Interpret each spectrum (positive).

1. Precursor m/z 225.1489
- peak 55.055 I=21 C4H7+ loss of C9H14O3
- peak 57.070 I=32 C4H9+ loss of C9H12O3
- peak 69.070 I=27 C5H9+ loss of C8H12O3
- peak 71.050 I=28 C4H7O+ loss of C9H14O2
- peak 81.070 I=63 C6H9+ loss of C7H12O3
- peak 84.960 I=36
- peak 85.065 I=39 C5H9O+ loss of C8H12O2
- peak 93.070 I=34 C7H9+ loss of C6H12O3
- peak 95.049 I=23 C6H7O+ loss of C7H14O2
- peak 95.086 I=67 C7H11+ loss of C6H10O3
- peak 97.065 I=29 C6H9O+ loss of C7H12O2
- peak 99.044 I=67 C5H7O2+ loss of C8H14O
- peak 101.060 I=24 C5H9O2+ loss of C8H12O
- peak 105.070 I=30 C8H9+ loss of C5H12O3
- peak 107.086 I=32 C8H11+ loss of C5H10O3
- peak 109.065 I=32 C7H9O+ loss of C6H12O2
- peak 109.101 I=31 C8H13+ loss of C5H8O3
- peak 119.086 I=42 C9H11+ loss of C4H10O3
- peak 121.101 I=53
- peak 123.080 I=42
- peak 123.117 I=22 C9H15+ loss of C4H6O3
- peak 125.060 I=22 C7H9O2+ loss of C6H12O
- peak 133.101 I=26
- peak 137.096 I=26 C9H13O+ loss of C4H8O2
- peak 139.112 I=45 C9H15O+ loss of C4H6O2
- peak 147.117 I=38 C11H15+ loss of C2H6O3
- peak 149.096 I=33 C10H13O+ loss of C3H8O2
- peak 161.133 I=54 C12H17+ loss of CH2O2 + H2O
- peak 162.008 I=51
- peak 165.128 I=40 C11H17O+ loss of C2H4O2
- peak 179.143 I=26 C12H19O+ loss of CH2O2
- peak 184.093 I=22
- peak 189.128 I=30 C13H17O+ loss of 2 H2O
- peak 193.098 I=24
- peak 207.138 I=100 C13H19O2+ loss of H2O
- peak 225.148 I=48 C13H21O3+ (precursor)
-> The ion is C13H21O3+. Retention time: 3.9 min.

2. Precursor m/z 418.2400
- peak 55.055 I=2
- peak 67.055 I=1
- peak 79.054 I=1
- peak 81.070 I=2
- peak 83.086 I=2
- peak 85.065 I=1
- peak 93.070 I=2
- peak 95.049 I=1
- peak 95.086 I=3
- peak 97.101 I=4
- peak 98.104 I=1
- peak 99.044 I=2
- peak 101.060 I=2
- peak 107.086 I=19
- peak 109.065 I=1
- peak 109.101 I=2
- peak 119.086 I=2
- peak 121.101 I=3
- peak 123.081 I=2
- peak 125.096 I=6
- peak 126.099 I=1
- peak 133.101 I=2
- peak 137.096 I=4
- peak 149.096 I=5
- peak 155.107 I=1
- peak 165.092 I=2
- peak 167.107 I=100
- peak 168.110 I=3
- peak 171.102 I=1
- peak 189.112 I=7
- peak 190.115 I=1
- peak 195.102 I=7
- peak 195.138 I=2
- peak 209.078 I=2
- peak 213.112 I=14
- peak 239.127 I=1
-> Unknown. Retention time: 4.0 min.

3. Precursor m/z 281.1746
- peak 71.050 I=39 C4H7O+
- peak 81.070 I=65 C6H9+
- peak 83.049 I=43 C5H7O+ loss of C11H18O3
- peak 93.070 I=62 C7H9+ loss of C9H16O4
- peak 95.049 I=44 C6H7O+ loss of C10H18O3
- peak 95.086 I=85 C7H11+ loss of C9H14O4
- peak 97.065 I=40 C6H9O+ loss of C10H16O3
- peak 99.044 I=54 C5H7O2+ loss of C11H18O2
- peak 99.081 I=47 C6H11O+ loss of C10H14O3
- peak 105.070 I=43 C8H9+ loss of C8H16O4
- peak 107.086 I=68 C8H11+ loss of C8H14O4
- peak 109.065 I=53 C7H9O+ loss of C9H16O3
- peak 109.101 I=48 C8H13+ loss of C8H12O4
- peak 111.081 I=53 C7H11O+ loss of C9H14O3
- peak 119.086 I=70 C9H11+ loss of C7H14O4
- peak 121.065 I=37 C8H9O+ loss of C8H16O3
- peak 121.102 I=49
- peak 123.081 I=55
- peak 125.096 I=48
- peak 133.101 I=55
- peak 135.081 I=64
- peak 137.096 I=61 C9H13O+ loss of C7H12O3
- peak 145.102 I=41 C11H13+ loss of C5H12O4
- peak 149.096 I=36 C10H13O+ loss of C6H12O3
- peak 151.112 I=36 C10H15O+ loss of C6H10O3
- peak 153.091 I=38 C9H13O2+ loss of C7H12O2
- peak 161.096 I=38 C11H13O+ loss of C5H12O3
- peak 165.091 I=53 C10H13O2+ loss of C6H12O2
- peak 221.155 I=36 C14H21O2+ loss of C2H4O2
- peak 235.170 I=34 C15H23O2+ loss of CH2O2
- peak 245.154 I=82 C16H21O2+ loss of 2 H2O
- peak 247.133 I=43 C15H19O3+ loss of CH6O
- peak 263.164 I=97 C16H23O3+ loss of H2O
- peak 263.200 I=37
- peak 264.208 I=51
- peak 281.174 I=100 C16H25O4+ (precursor)
-> The ion is C16H25O4+. Retention time: 3.8 min.

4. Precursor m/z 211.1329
- peak 55.055 I=23 C4H7+ loss of C8H12O3
- peak 67.055 I=22 C5H7+ loss of C7H12O3
- peak 69.034 I=9 C4H5O+ loss of C8H14O2
- peak 69.070 I=10 C5H9+ loss of C7H10O3
- peak 71.050 I=10 C4H7O+ loss of C8H12O2
- peak 79.055 I=21 C6H7+ loss of C6H12O3
- peak 81.034 I=100 C5H5O+ loss of C7H14O2
- peak 81.070 I=31 C6H9+ loss of C6H10O3
- peak 83.049 I=39 C5H7O+ loss of C7H12O2
- peak 83.086 I=49 C6H11+ loss of C6H8O3
- peak 85.065 I=23 C5H9O+ loss of C7H10O2
- peak 91.054 I=25 C7H7+ loss of C5H12O3
- peak 93.070 I=23 C7H9+ loss of C5H10O3
- peak 95.049 I=49 C6H7O+ loss of C6H12O2
- peak 95.086 I=19 C7H11+ loss of C5H8O3
- peak 97.101 I=11 C7H13+ loss of C5H6O3
- peak 99.044 I=33 C5H7O2+ loss of C7H12O
- peak 101.060 I=10 C5H9O2+ loss of C7H10O
- peak 105.070 I=25 C8H9+ loss of C4H10O3
- peak 107.086 I=16 C8H11+ loss of C4H8O3
- peak 109.065 I=12 C7H9O+ loss of C5H10O2
- peak 111.081 I=21 C7H11O+ loss of C5H8O2
- peak 113.060 I=14 C6H9O2+ loss of C6H10O
- peak 119.086 I=27 C9H11+ loss of C3H8O3
- peak 121.101 I=14
- peak 129.070 I=16 C10H9+ loss of C2H10O3
- peak 131.086 I=19 C10H11+ loss of C2H8O3
- peak 133.101 I=36
- peak 147.117 I=31 C11H15+ loss of CH2O2 + H2O
- peak 149.096 I=11 C10H13O+ loss of C2H6O2
- peak 151.112 I=9 C10H15O+ loss of C2H4O2
- peak 157.102 I=31 C12H13+ loss of 3 H2O
- peak 165.128 I=9 C11H17O+ loss of CH2O2
- peak 175.112 I=35 C12H15O+ loss of 2 H2O
- peak 193.123 I=71 C12H17O2+ loss of H2O
- peak 211.133 I=33 C12H19O3+ (precursor)
-> The ion is C12H19O3+. Retention time: 4.0 min.

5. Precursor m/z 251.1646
- peak 59.050 I=11
- peak 67.055 I=14 C5H7+ loss of C10H16O3
- peak 71.050 I=10 C4H7O+ loss of C11H16O2
- peak 81.070 I=31 C6H9+ loss of C9H14O3
- peak 85.065 I=14 C5H9O+ loss of C10H14O2
- peak 93.070 I=21 C7H9+ loss of C8H14O3
- peak 95.049 I=14
- peak 95.086 I=29 C7H11+ loss of C8H12O3
- peak 99.080 I=13
- peak 105.070 I=13 C8H9+ loss of C7H14O3
- peak 107.086 I=32 C8H11+ loss of C7H12O3
- peak 109.065 I=17 C7H9O+ loss of C8H14O2
- peak 109.101 I=19 C8H13+ loss of C7H10O3
- peak 111.081 I=14 C7H11O+ loss of C8H12O2
- peak 119.086 I=16 C9H11+ loss of C6H12O3
- peak 121.065 I=13 C8H9O+ loss of C7H14O2
- peak 121.102 I=19
- peak 123.081 I=18
- peak 125.096 I=13
- peak 133.101 I=16
- peak 135.081 I=10
- peak 135.117 I=14 C10H15+ loss of C5H8O3
- peak 137.096 I=11 C9H13O+ loss of C6H10O2
- peak 145.102 I=13 C11H13+ loss of C4H10O3
- peak 147.117 I=15 C11H15+ loss of C4H8O3
- peak 149.096 I=11 C10H13O+ loss of C5H10O2
- peak 151.112 I=15
- peak 163.112 I=10 C11H15O+ loss of C4H8O2
- peak 173.133 I=11 C13H17+ loss of C2H6O3
- peak 175.113 I=10
- peak 191.107 I=10 C12H15O2+ loss of C3H8O
- peak 191.143 I=10 C13H19O+ loss of C2H4O2
- peak 205.159 I=10
- peak 209.118 I=100 C12H17O3+ loss of C3H6
- peak 233.154 I=25 C15H21O2+ loss of H2O
- peak 251.163 I=59 C15H23O3+ (precursor)
-> Level 3: related to the [M+H-H2O]+ ion of 2-Methyl-6-methylidene-9-propan-2-yl-11-oxatricyclo[6.2.1.01,5]undecan-8-ol, C=C1CC2(O)OC3(CC2C(C)C)C(C)CCC13, with +O2 (+31.9898 Da). Ion formula C15H23O3+. The scaffold is a hypothesis. Retention time: 3.9 min.

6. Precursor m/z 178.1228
- peak 55.018 I=1
- peak 56.965 I=1
- peak 58.066 I=19 C3H8N+ loss of C8H8O
- peak 59.073 I=1
- peak 81.070 I=1
- peak 88.022 I=1
- peak 91.054 I=13 C7H7+ loss of C4H9NO
- peak 93.070 I=1
- peak 95.086 I=1
- peak 105.070 I=2
- peak 107.086 I=1
- peak 119.049 I=47 C8H7O+ loss of C3H9N
- peak 119.085 I=2
- peak 120.053 I=1
- peak 121.101 I=1
- peak 131.086 I=1
- peak 133.065 I=1
- peak 133.101 I=2
- peak 135.117 I=1
- peak 147.044 I=2
- peak 159.081 I=1
- peak 159.117 I=1
- peak 161.060 I=1
- peak 161.096 I=1
- peak 178.123 I=100 C11H16NO+ (precursor)
-> The ion is C11H16NO+. Retention time: 3.9 min.
Candidates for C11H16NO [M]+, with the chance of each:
(3-formylphenyl)methyl-trimethylazanium, C[N+](C)(C)Cc1cccc(C=O)c1 0.30
(2-formylphenyl)methyl-trimethylazanium, C[N+](C)(C)Cc1ccccc1C=O 0.27
trimethyl(phenacyl)azanium, C[N+](C)(C)CC(=O)c1ccccc1 0.16
(4-formylphenyl)methyl-trimethylazanium, C[N+](C)(C)Cc1ccc(C=O)cc1 0.04
something else 0.23

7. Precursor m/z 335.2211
- peak 67.055 I=7 C5H7+
- peak 69.070 I=8 C5H9+
- peak 81.070 I=14 C6H9+
- peak 85.065 I=13 C5H9O+
- peak 93.070 I=14 C7H9+
- peak 95.049 I=10 C6H7O+
- peak 95.086 I=20 C7H11+
- peak 97.065 I=9 C6H9O+
- peak 99.044 I=12 C5H7O2+
- peak 99.081 I=9 C6H11O+
- peak 105.070 I=8 C8H9+
- peak 107.086 I=15 C8H11+
- peak 109.065 I=10 C7H9O+
- peak 109.101 I=13 C8H13+
- peak 111.081 I=10 C7H11O+
- peak 119.086 I=9 C9H11+
- peak 121.101 I=10
- peak 123.080 I=18
- peak 125.096 I=14
- peak 133.101 I=14
- peak 135.081 I=9
- peak 137.096 I=9 C9H13O+ loss of C11H18O3
- peak 145.102 I=9 C11H13+ loss of C9H18O4
- peak 147.117 I=11 C11H15+ loss of C9H16O4
- peak 149.096 I=11 C10H13O+ loss of C10H18O3
- peak 151.075 I=8 C9H11O2+ loss of C11H20O2
- peak 151.111 I=9 C10H15O+ loss of C10H16O3
- peak 159.117 I=8 C12H15+ loss of C8H16O4
- peak 163.112 I=8 C11H15O+ loss of C9H16O3
- peak 165.091 I=9 C10H13O2+ loss of C10H18O2
- peak 189.128 I=7 C13H17O+ loss of C7H14O3
- peak 271.170 I=7 C18H23O2+ loss of C2H8O2
- peak 289.179 I=10 C18H25O3+ loss of C2H6O
- peak 317.173 I=10
- peak 317.211 I=17 C20H29O3+ loss of H2O
- peak 335.220 I=100 C20H31O4+ (precursor)
-> The ion is C20H31O4+. Retention time: 4.0 min.

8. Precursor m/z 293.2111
- peak 69.070 I=29 C5H9+
- peak 71.050 I=51 C4H7O+
- peak 81.070 I=55 C6H9+
- peak 85.065 I=35 C5H9O+
- peak 93.070 I=59 C7H9+
- peak 95.086 I=71 C7H11+ loss of C11H18O3
- peak 99.044 I=81 C5H7O2+ loss of C13H22O
- peak 99.081 I=34 C6H11O+ loss of C12H18O2
- peak 105.070 I=50 C8H9+ loss of C10H20O3
- peak 107.086 I=97 C8H11+ loss of C10H18O3
- peak 109.065 I=46 C7H9O+ loss of C11H20O2
- peak 109.101 I=56 C8H13+ loss of C10H16O3
- peak 119.086 I=62 C9H11+ loss of C9H18O3
- peak 121.101 I=54
- peak 123.081 I=100
- peak 125.096 I=49
- peak 127.112 I=67 C8H15O+ loss of C10H14O2
- peak 131.086 I=39 C10H11+ loss of C8H18O3
- peak 133.101 I=49
- peak 135.081 I=42
- peak 135.117 I=37 C10H15+ loss of C8H14O3
- peak 137.096 I=43 C9H13O+ loss of C9H16O2
- peak 145.101 I=44 C11H13+ loss of C7H16O3
- peak 147.117 I=88 C11H15+ loss of C7H14O3
- peak 149.096 I=60 C10H13O+ loss of C8H16O2
- peak 151.112 I=33 C10H15O+ loss of C8H14O2
- peak 155.107 I=43 C9H15O2+ loss of C9H14O
- peak 159.117 I=50 C12H15+ loss of C6H14O3
- peak 165.091 I=41 C10H13O2+ loss of C8H16O
- peak 165.128 I=38 C11H17O+ loss of C7H12O2
- peak 171.117 I=30
- peak 183.102 I=68 C10H15O3+ loss of C8H14
- peak 189.128 I=47 C13H17O+ loss of C5H12O2
- peak 275.164 I=42
- peak 275.200 I=66 C18H27O2+ loss of H2O
- peak 293.211 I=58 C18H29O3+ (precursor)
-> The ion is C18H29O3+. Retention time: 3.9 min.

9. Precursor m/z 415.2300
- peak 55.055 I=17 C4H7+
- peak 67.055 I=10 C5H7+
- peak 69.034 I=7 C4H5O+
- peak 69.070 I=5 C5H9+
- peak 71.050 I=2
- peak 79.054 I=7 C6H7+
- peak 81.070 I=10 C6H9+
- peak 83.049 I=3
- peak 83.086 I=25 C6H11+
- peak 85.065 I=3
- peak 93.070 I=7 C7H9+
- peak 95.086 I=3
- peak 97.101 I=84 C7H13+
- peak 98.105 I=2
- peak 99.044 I=7 C5H7O2+
- peak 101.060 I=2
- peak 107.086 I=24 C8H11+
- peak 109.065 I=3
- peak 109.101 I=4
- peak 111.081 I=5 C7H11O+
- peak 119.086 I=3
- peak 121.101 I=3
- peak 123.080 I=2
- peak 125.096 I=100
- peak 126.100 I=4
- peak 135.080 I=10
- peak 143.107 I=5 C8H15O2+
- peak 153.091 I=9 C9H13O2+
- peak 155.107 I=2
- peak 167.107 I=2
- peak 171.102 I=11 C9H15O3+
- peak 189.112 I=58 C9H17O4+
- peak 209.117 I=3
- peak 227.128 I=34 C12H19O4+ loss of C9H16O4
- peak 397.223 I=6 C21H33O7+ loss of H2O
- peak 415.232 I=25 C21H35O8+ (precursor)
-> The ion is C21H35O8+. Retention time: 3.9 min.

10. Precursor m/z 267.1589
- peak 57.070 I=24 C4H9+
- peak 71.050 I=29 C4H7O+ loss of C11H16O3
- peak 71.086 I=53 C5H11+ loss of C10H12O4
- peak 81.070 I=70 C6H9+ loss of C9H14O4
- peak 85.065 I=35 C5H9O+ loss of C10H14O3
- peak 93.070 I=42 C7H9+ loss of C8H14O4
- peak 95.086 I=65 C7H11+ loss of C8H12O4
- peak 97.065 I=32 C6H9O+ loss of C9H14O3
- peak 99.044 I=64 C5H7O2+ loss of C10H16O2
- peak 99.081 I=64 C6H11O+ loss of C9H12O3
- peak 105.070 I=26 C8H9+ loss of C7H14O4
- peak 107.086 I=58 C8H11+ loss of C7H12O4
- peak 109.065 I=39 C7H9O+ loss of C8H14O3
- peak 109.101 I=42 C8H13+ loss of C7H10O4
- peak 111.081 I=33 C7H11O+ loss of C8H12O3
- peak 119.086 I=30 C9H11+ loss of C6H12O4
- peak 121.101 I=60
- peak 123.081 I=44
- peak 125.096 I=24
- peak 133.101 I=43
- peak 135.118 I=24 C10H15+ loss of C5H8O4
- peak 137.096 I=25 C9H13O+ loss of C6H10O3
- peak 139.112 I=31 C9H15O+ loss of C6H8O3
- peak 147.117 I=24 C11H15+ loss of C4H8O4
- peak 149.097 I=34 C10H13O+ loss of C5H10O3
- peak 151.112 I=34 C10H15O+ loss of C5H8O3
- peak 163.112 I=30 C11H15O+ loss of C4H8O3
- peak 167.107 I=27 C10H15O2+ loss of C5H8O2
- peak 181.123 I=81 C11H17O2+ loss of C4H6O2
- peak 189.127 I=26 C13H17O+ loss of C2H6O3
- peak 207.139 I=31 C13H19O2+ loss of C2H4O2
- peak 209.118 I=54 C12H17O3+ loss of C3H6O
- peak 231.139 I=56 C15H19O2+ loss of 2 H2O
- peak 249.149 I=70 C15H21O3+ loss of H2O
- peak 249.185 I=46
- peak 267.158 I=100 C15H23O4+ (precursor)
-> The ion is C15H23O4+. Retention time: 4.1 min.

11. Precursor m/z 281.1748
- peak 67.055 I=37 C5H7+
- peak 69.070 I=36 C5H9+
- peak 71.050 I=39 C4H7O+
- peak 71.086 I=45 C5H11+
- peak 81.070 I=74 C6H9+
- peak 83.049 I=32 C5H7O+ loss of C11H18O3
- peak 85.065 I=32 C5H9O+ loss of C11H16O3
- peak 93.070 I=56 C7H9+ loss of C9H16O4
- peak 95.049 I=30 C6H7O+ loss of C10H18O3
- peak 95.086 I=88 C7H11+ loss of C9H14O4
- peak 97.065 I=32 C6H9O+ loss of C10H16O3
- peak 97.101 I=30 C7H13+ loss of C9H12O4
- peak 99.044 I=55 C5H7O2+ loss of C11H18O2
- peak 99.081 I=57 C6H11O+ loss of C10H14O3
- peak 105.070 I=33 C8H9+ loss of C8H16O4
- peak 107.086 I=66 C8H11+ loss of C8H14O4
- peak 109.065 I=45 C7H9O+ loss of C9H16O3
- peak 109.101 I=100 C8H13+ loss of C8H12O4
- peak 111.080 I=36 C7H11O+ loss of C9H14O3
- peak 119.086 I=39 C9H11+ loss of C7H14O4
- peak 121.101 I=45
- peak 123.081 I=66
- peak 125.096 I=76
- peak 127.112 I=50 C8H15O+ loss of C8H10O3
- peak 133.101 I=41
- peak 135.117 I=47 C10H15+ loss of C6H10O4
- peak 137.096 I=45 C9H13O+ loss of C7H12O3
- peak 139.112 I=30 C9H15O+ loss of C7H10O3
- peak 155.107 I=43 C9H15O2+ loss of C7H10O2
- peak 159.117 I=29 C12H15+ loss of C4H10O4
- peak 163.148 I=30 C12H19+ loss of C4H6O4
- peak 165.091 I=37 C10H13O2+ loss of C6H12O2
- peak 245.154 I=52 C16H21O2+ loss of 2 H2O
- peak 263.164 I=63 C16H23O3+ loss of H2O
- peak 263.201 I=53
- peak 281.174 I=52 C16H25O4+ (precursor)
-> The ion is C16H25O4+. Retention time: 4.0 min.

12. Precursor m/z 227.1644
- peak 55.055 I=10 C4H7+ loss of C9H16O3
- peak 69.070 I=14 C5H9+ loss of C8H14O3
- peak 71.050 I=76 C4H7O+ loss of C9H16O2
- peak 71.086 I=11 C5H11+ loss of C8H12O3
- peak 81.070 I=18 C6H9+ loss of C7H14O3
- peak 83.086 I=10 C6H11+ loss of C7H12O3
- peak 85.065 I=15 C5H9O+ loss of C8H14O2
- peak 93.070 I=24 C7H9+ loss of C6H14O3
- peak 95.086 I=29 C7H11+ loss of C6H12O3
- peak 97.065 I=10 C6H9O+ loss of C7H14O2
- peak 97.101 I=12 C7H13+ loss of C6H10O3
- peak 99.044 I=100 C5H7O2+ loss of C8H16O
- peak 99.081 I=23 C6H11O+ loss of C7H12O2
- peak 107.086 I=30 C8H11+ loss of C5H12O3
- peak 109.065 I=12 C7H9O+ loss of C6H14O2
- peak 109.101 I=61 C8H13+ loss of C5H10O3
- peak 111.081 I=21 C7H11O+ loss of C6H12O2
- peak 119.086 I=15 C9H11+ loss of C4H12O3
- peak 121.101 I=22
- peak 123.081 I=87
- peak 123.117 I=12 C9H15+ loss of C4H8O3
- peak 125.096 I=27
- peak 127.112 I=25 C8H15O+ loss of C5H8O2
- peak 131.086 I=13 C10H11+ loss of C3H12O3
- peak 133.101 I=45
- peak 135.080 I=24
- peak 149.096 I=15 C10H13O+ loss of C3H10O2
- peak 149.133 I=34 C11H17+ loss of C2H6O3
- peak 151.112 I=64 C10H15O+ loss of C3H8O2
- peak 153.091 I=26 C9H13O2+ loss of C4H10O
- peak 163.112 I=10 C11H15O+ loss of C2H8O2
- peak 167.143 I=34 C11H19O+ loss of C2H4O2
- peak 173.133 I=31 C13H17+ loss of 3 H2O
- peak 191.107 I=13
- peak 191.143 I=45 C13H19O+ loss of 2 H2O
- peak 209.154 I=93 C13H21O2+ loss of H2O
-> Likely formula C13H22O3 ([M+H]+, ion C13H23O3+). Retention time: 3.8 min.
Candidates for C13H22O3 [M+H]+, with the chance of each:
6,6-dimethyl-2,5,10-undecanetrione, CC(=O)CCCC(C)(C)C(=O)CCC(C)=O 0.18
something else 0.82

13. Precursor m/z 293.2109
- peak 67.055 I=14 C5H7+
- peak 71.050 I=16 C4H7O+
- peak 71.086 I=19 C5H11+
- peak 81.070 I=23 C6H9+
- peak 93.070 I=21 C7H9+
- peak 95.049 I=39 C6H7O+ loss of C12H22O2
- peak 95.086 I=28 C7H11+ loss of C11H18O3
- peak 99.044 I=16 C5H7O2+ loss of C13H22O
- peak 99.081 I=20 C6H11O+ loss of C12H18O2
- peak 105.070 I=18 C8H9+ loss of C10H20O3
- peak 107.086 I=27 C8H11+ loss of C10H18O3
- peak 109.065 I=12 C7H9O+ loss of C11H20O2
- peak 109.101 I=19 C8H13+ loss of C10H16O3
- peak 119.086 I=20 C9H11+ loss of C9H18O3
- peak 121.101 I=16
- peak 123.081 I=23
- peak 125.096 I=18
- peak 127.112 I=28 C8H15O+ loss of C10H14O2
- peak 131.086 I=11 C10H11+ loss of C8H18O3
- peak 133.101 I=18
- peak 135.081 I=13
- peak 135.117 I=13 C10H15+ loss of C8H14O3
- peak 137.096 I=14 C9H13O+ loss of C9H16O2
- peak 145.101 I=14 C11H13+ loss of C7H16O3
- peak 147.117 I=24 C11H15+ loss of C7H14O3
- peak 149.096 I=24 C10H13O+ loss of C8H16O2
- peak 151.112 I=57 C10H15O+ loss of C8H14O2
- peak 155.107 I=16 C9H15O2+ loss of C9H14O
- peak 159.117 I=16 C12H15+ loss of C6H14O3
- peak 163.112 I=16 C11H15O+ loss of C7H14O2
- peak 165.128 I=15 C11H17O+ loss of C7H12O2
- peak 177.128 I=13 C12H17O+ loss of C6H12O2
- peak 183.101 I=11 C10H15O3+ loss of C8H14
- peak 275.164 I=11
- peak 275.200 I=34 C18H27O2+ loss of H2O
- peak 293.211 I=100 C18H29O3+ (precursor)
-> The ion is C18H29O3+. Retention time: 4.1 min.

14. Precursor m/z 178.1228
- peak 55.019 I=1
- peak 56.965 I=2
- peak 58.066 I=20 C3H8N+ loss of C8H8O
- peak 59.073 I=2
- peak 79.018 I=2 C5H3O+ loss of C6H13N
- peak 79.055 I=1
- peak 81.034 I=1
- peak 81.070 I=1
- peak 88.023 I=2
- peak 91.054 I=14 C7H7+ loss of C4H9NO
- peak 93.070 I=2
- peak 95.049 I=1
- peak 95.086 I=1
- peak 97.992 I=2
- peak 105.070 I=1
- peak 107.086 I=1
- peak 109.029 I=1
- peak 109.101 I=2
- peak 116.002 I=1
- peak 119.049 I=48 C8H7O+ loss of C3H9N
- peak 119.086 I=1
- peak 120.053 I=1
- peak 121.101 I=1
- peak 131.086 I=1
- peak 133.064 I=1
- peak 133.101 I=2
- peak 135.117 I=1
- peak 137.096 I=1
- peak 147.044 I=2
- peak 149.133 I=1
- peak 159.117 I=1
- peak 161.060 I=1
- peak 178.123 I=100 C11H16NO+ (precursor)
-> The ion is C11H16NO+. Retention time: 4.1 min.
Candidates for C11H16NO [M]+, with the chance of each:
(2-formylphenyl)methyl-trimethylazanium, C[N+](C)(C)Cc1ccccc1C=O 0.16
trimethyl(phenacyl)azanium, C[N+](C)(C)CC(=O)c1ccccc1 0.09
(3-formylphenyl)methyl-trimethylazanium, C[N+](C)(C)Cc1cccc(C=O)c1 0.06
something else 0.69

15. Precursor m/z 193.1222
- peak 55.055 I=9 C4H7+ loss of C8H10O2
- peak 56.965 I=16
- peak 58.066 I=9
- peak 67.055 I=10 C5H7+ loss of C7H10O2
- peak 79.054 I=12 C6H7+ loss of C6H10O2
- peak 81.034 I=31 C5H5O+ loss of C7H12O
- peak 81.070 I=21 C6H9+ loss of C6H8O2
- peak 83.086 I=9 C6H11+ loss of C6H6O2
- peak 91.054 I=17 C7H7+ loss of C5H10O2
- peak 93.070 I=32 C7H9+ loss of C5H8O2
- peak 95.049 I=16 C6H7O+ loss of C6H10O
- peak 95.086 I=17 C7H11+ loss of C5H6O2
- peak 99.044 I=9 C5H7O2+ loss of C7H10
- peak 105.070 I=38 C8H9+ loss of C4H8O2
- peak 107.086 I=36 C8H11+ loss of C4H6O2
- peak 107.960 I=10
- peak 109.065 I=13 C7H9O+ loss of C5H8O
- peak 109.101 I=11 C8H13+ loss of C4H4O2
- peak 119.049 I=100 C8H7O+ loss of C4H10O
- peak 119.086 I=36 C9H11+ loss of C3H6O2
- peak 120.053 I=12
- peak 123.080 I=9
- peak 128.020 I=9
- peak 133.065 I=26 C9H9O+ loss of C3H8O
- peak 133.101 I=69
- peak 135.044 I=21 C8H7O2+ loss of C4H10
- peak 135.081 I=23
- peak 135.117 I=48 C10H15+ loss of C2H2O2
- peak 141.057 I=10
- peak 147.117 I=38 C11H15+ loss of CH2O2
- peak 150.062 I=31
- peak 161.060 I=14
- peak 165.128 I=9 C11H17O+ loss of CO
- peak 175.113 I=20 C12H15O+ loss of H2O
- peak 175.148 I=30
- peak 193.123 I=49 C12H17O2+ (precursor)
-> The ion is C12H17O2+. Retention time: 4.1 min.

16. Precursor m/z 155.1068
- peak 55.018 I=1
- peak 55.055 I=4 C4H7+ loss of C5H8O2
- peak 57.034 I=2
- peak 57.070 I=3
- peak 67.055 I=60 C5H7+ loss of C4H8O2
- peak 68.058 I=1
- peak 69.034 I=4 C4H5O+ loss of C5H10O
- peak 69.070 I=7 C5H9+ loss of C4H6O2
- peak 71.050 I=4 C4H7O+ loss of C5H8O
- peak 71.086 I=1
- peak 72.937 I=3
- peak 73.029 I=1
- peak 79.054 I=2
- peak 81.034 I=12 C5H5O+ loss of C4H10O
- peak 81.070 I=11 C6H9+ loss of C3H6O2
- peak 85.029 I=1
- peak 85.065 I=1
- peak 87.081 I=1
- peak 90.948 I=1
- peak 91.054 I=2
- peak 93.070 I=5 C7H9+ loss of C2H6O2
- peak 95.049 I=14 C6H7O+ loss of C3H8O
- peak 95.086 I=15 C7H11+ loss of C2H4O2
- peak 99.044 I=5 C5H7O2+ loss of C4H8
- peak 107.086 I=2
- peak 109.065 I=2
- peak 109.101 I=100 C8H13+ loss of CH2O2
- peak 110.105 I=4
- peak 113.060 I=1
- peak 113.964 I=6
- peak 119.086 I=3
- peak 131.974 I=3
- peak 137.096 I=12 C9H13O+ loss of H2O
- peak 155.107 I=3 C9H15O2+ (precursor)
-> The ion is C9H15O2+. Retention time: 4.0 min.

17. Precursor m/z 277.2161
- peak 55.055 I=28 C4H7+
- peak 67.055 I=38 C5H7+
- peak 69.070 I=41 C5H9+
- peak 71.050 I=24 C4H7O+
- peak 79.055 I=36 C6H7+ loss of C12H22O2
- peak 81.070 I=70 C6H9+ loss of C12H20O2
- peak 85.065 I=26 C5H9O+ loss of C13H20O
- peak 91.054 I=21 C7H7+ loss of C11H22O2
- peak 93.070 I=89 C7H9+ loss of C11H20O2
- peak 95.086 I=84 C7H11+ loss of C11H18O2
- peak 97.065 I=20 C6H9O+ loss of C12H20O
- peak 99.044 I=69 C5H7O2+ loss of C13H22
- peak 99.081 I=24 C6H11O+ loss of C12H18O
- peak 105.070 I=38 C8H9+ loss of C10H20O2
- peak 107.086 I=91 C8H11+ loss of C10H18O2
- peak 109.065 I=27 C7H9O+ loss of C11H20O
- peak 109.101 I=52 C8H13+ loss of C10H16O2
- peak 119.086 I=43 C9H11+ loss of C9H18O2
- peak 121.101 I=77
- peak 123.080 I=31
- peak 123.117 I=24 C9H15+ loss of C9H14O2
- peak 125.096 I=31
- peak 131.086 I=27 C10H11+ loss of C8H18O2
- peak 133.102 I=45
- peak 135.081 I=26
- peak 135.117 I=65 C10H15+ loss of C8H14O2
- peak 145.101 I=26 C11H13+ loss of C7H16O2
- peak 147.117 I=44 C11H15+ loss of C7H14O2
- peak 149.097 I=30 C10H13O+ loss of C8H16O
- peak 149.133 I=49 C11H17+ loss of C7H12O2
- peak 155.143 I=59 C10H19O+ loss of C8H10O
- peak 159.117 I=22 C12H15+ loss of C6H14O2
- peak 161.132 I=24 C12H17+ loss of C6H12O2
- peak 171.117 I=22
- peak 259.170 I=25
- peak 277.216 I=100 C18H29O2+ (precursor)
-> The ion is C18H29O2+. Retention time: 4.1 min.

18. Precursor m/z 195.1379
- peak 55.055 I=23 C4H7+ loss of C8H12O2
- peak 56.965 I=16
- peak 67.055 I=58 C5H7+ loss of C7H12O2
- peak 69.070 I=33 C5H9+ loss of C7H10O2
- peak 79.055 I=34 C6H7+ loss of C6H12O2
- peak 81.034 I=17 C5H5O+ loss of C7H14O
- peak 81.070 I=100 C6H9+ loss of C6H10O2
- peak 83.049 I=17 C5H7O+ loss of C7H12O
- peak 85.065 I=37 C5H9O+ loss of C7H10O
- peak 89.060 I=28
- peak 91.054 I=23 C7H7+ loss of C5H12O2
- peak 93.070 I=73 C7H9+ loss of C5H10O2
- peak 95.086 I=49 C7H11+ loss of C5H8O2
- peak 97.065 I=19 C6H9O+ loss of C6H10O
- peak 101.060 I=21 C5H9O2+ loss of C7H10
- peak 107.086 I=62 C8H11+ loss of C4H8O2
- peak 109.065 I=17 C7H9O+ loss of C5H10O
- peak 109.101 I=34 C8H13+ loss of C4H6O2
- peak 113.964 I=62
- peak 119.086 I=18 C9H11+ loss of C3H8O2
- peak 121.101 I=40
- peak 131.086 I=27 C10H11+ loss of C2H8O2
- peak 131.974 I=37
- peak 133.101 I=32
- peak 135.044 I=28
- peak 135.081 I=19
- peak 135.117 I=65 C10H15+ loss of C2H4O2
- peak 137.096 I=22 C9H13O+ loss of C3H6O
- peak 140.060 I=24
- peak 149.096 I=23 C10H13O+ loss of C2H6O
- peak 149.133 I=38 C11H17+ loss of CH2O2
- peak 151.112 I=20 C10H15O+ loss of C2H4O
- peak 159.117 I=35 C12H15+ loss of 2 H2O
- peak 177.128 I=26 C12H17O+ loss of H2O
- peak 177.164 I=23
- peak 195.137 I=32 C12H19O2+ (precursor)
-> The ion is C12H19O2+. Retention time: 4.0 min.

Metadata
Organism: Homo sapiens
Instrument: Q Exactive
Study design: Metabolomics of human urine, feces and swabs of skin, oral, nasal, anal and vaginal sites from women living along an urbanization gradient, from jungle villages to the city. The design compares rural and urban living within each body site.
Method: C18 positive ESI, Q Exactive
Material: vagina
Clinical group: healthy
Extract: ethanol-water (9:1)
Title: Amerindians UrbanizationGradient
MassIVE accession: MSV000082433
